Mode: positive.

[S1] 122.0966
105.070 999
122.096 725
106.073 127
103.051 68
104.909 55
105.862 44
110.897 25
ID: Ion formula C8H12N+; adduct and structure open. Class: Benzene and substituted derivatives. Elutes at 49 s.
Peaks:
  105.070 C8H9+ (loss of NH3)
  122.096 precursor

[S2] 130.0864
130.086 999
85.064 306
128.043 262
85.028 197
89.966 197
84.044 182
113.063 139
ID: Ion formula C6H12NO2+; adduct and structure open. Elutes at 53 s.
Peaks:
  84.044 C4H6NO+ (loss of C2H6O)
  85.028 C4H5O2+ (loss of C2H7N)
  85.064 C5H9O+ (loss of CH3NO)
  130.086 precursor

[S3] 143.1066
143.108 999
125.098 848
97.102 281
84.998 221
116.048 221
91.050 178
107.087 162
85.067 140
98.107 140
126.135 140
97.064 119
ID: Likely formula C8H14O2 ([M+H]+, ion C8H15O2+). Elutes at 77 s.
Peaks:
  97.064 C6H9O+ (loss of C2H6O)
  97.102 C7H13+ (loss of CH2O2)
  107.087 C8H11+ (loss of 2 H2O)
  125.098 C8H13O+ (loss of H2O)
  143.108 precursor
Candidates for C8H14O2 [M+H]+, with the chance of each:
  CCCC1CCCC(=O)O1, p=26%
  4,6-dimethyloxepan-2-one, CC1COC(=O)CC(C)C1, p=10%
  5,7-dimethyloxepan-2-one, CC1CCC(=O)OC(C)C1, p=7%
  none of these, p=57%

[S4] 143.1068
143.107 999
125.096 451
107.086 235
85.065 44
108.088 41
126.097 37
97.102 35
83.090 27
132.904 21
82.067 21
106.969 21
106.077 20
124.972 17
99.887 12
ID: Likely formula C8H14O2 ([M+H]+, ion C8H15O2+). Elutes at 87 s.
Peaks:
  85.065 C5H9O+ (loss of C3H6O)
  97.102 C7H13+ (loss of CH2O2)
  107.086 C8H11+ (loss of 2 H2O)
  125.096 C8H13O+ (loss of H2O)
  143.107 precursor
Candidates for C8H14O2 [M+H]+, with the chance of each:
  CCCC1CCCC(=O)O1, p=24%
  gamma-Octanolactone, CCCCC1CCC(=O)O1, p=12%
  none of these, p=64%

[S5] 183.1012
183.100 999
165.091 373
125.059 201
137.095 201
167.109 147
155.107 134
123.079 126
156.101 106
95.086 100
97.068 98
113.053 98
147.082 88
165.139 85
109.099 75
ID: Ion formula C10H15O3+; adduct and structure open. Elutes at 116 s.
Peaks:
  95.086 C7H11+ (loss of C3H4O3)
  123.079 C8H11O+ (loss of C2H4O2)
  125.059 C7H9O2+ (loss of C3H6O)
  137.095 C9H13O+ (loss of CH2O2)
  147.082 C10H11O+ (loss of 2 H2O)
  155.107 C9H15O2+ (loss of CO)
  165.091 C10H13O2+ (loss of H2O)
  183.100 precursor

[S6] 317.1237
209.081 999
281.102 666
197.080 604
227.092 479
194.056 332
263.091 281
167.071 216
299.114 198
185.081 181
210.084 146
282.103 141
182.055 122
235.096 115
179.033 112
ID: Ion formula C14H21O8+; adduct and structure open. Possibly formed in the source. Elutes at 137 s.
Peaks:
  167.071 C9H11O3+ (loss of C5H10O5)
  185.081 C9H13O4+ (loss of C5H8O4)
  197.080 C10H13O4+ (loss of C4H8O4)
  209.081 C11H13O4+ (loss of C3H8O4)
  227.092 C11H15O5+ (loss of C3H6O3)
  235.096 C13H15O4+ (loss of CH6O4)
  263.091 C14H15O5+ (loss of 3 H2O)
  281.102 C14H17O6+ (loss of 2 H2O)
  299.114 C14H19O7+ (loss of H2O)

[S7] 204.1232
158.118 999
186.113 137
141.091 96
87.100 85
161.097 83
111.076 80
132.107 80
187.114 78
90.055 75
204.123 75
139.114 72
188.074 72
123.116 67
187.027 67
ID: Ion formula C9H18NO4+; adduct and structure open. Elutes at 157 s.
Peaks:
  90.055 C3H8NO2+ (loss of C6H10O2)
  141.091 C8H13O2+ (loss of CH5NO2)
  158.118 C8H16NO2+ (loss of CH2O2)
  186.113 C9H16NO3+ (loss of H2O)
  204.123 precursor

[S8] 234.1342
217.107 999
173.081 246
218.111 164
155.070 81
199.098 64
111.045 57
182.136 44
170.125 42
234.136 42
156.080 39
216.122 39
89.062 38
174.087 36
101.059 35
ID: Ion formula C10H20NO5+; adduct and structure open. Elutes at 166 s.
Peaks:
  111.045 C6H7O2+ (loss of C4H13NO3)
  155.070 C8H11O3+ (loss of C2H9NO2)
  173.081 C8H13O4+ (loss of C2H7NO)
  199.098 C10H15O4+ (loss of H2O + NH3)
  217.107 C10H17O5+ (loss of NH3)
  234.136 precursor

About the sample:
Sample origin: Homo sapiens
Instrument: maXis
Clinical group: healthy
Material: skin swab, armpit
Time: Week 8
Method: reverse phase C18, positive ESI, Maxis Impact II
Project: Lululemon clothes study
Keywords: clothes, beauty
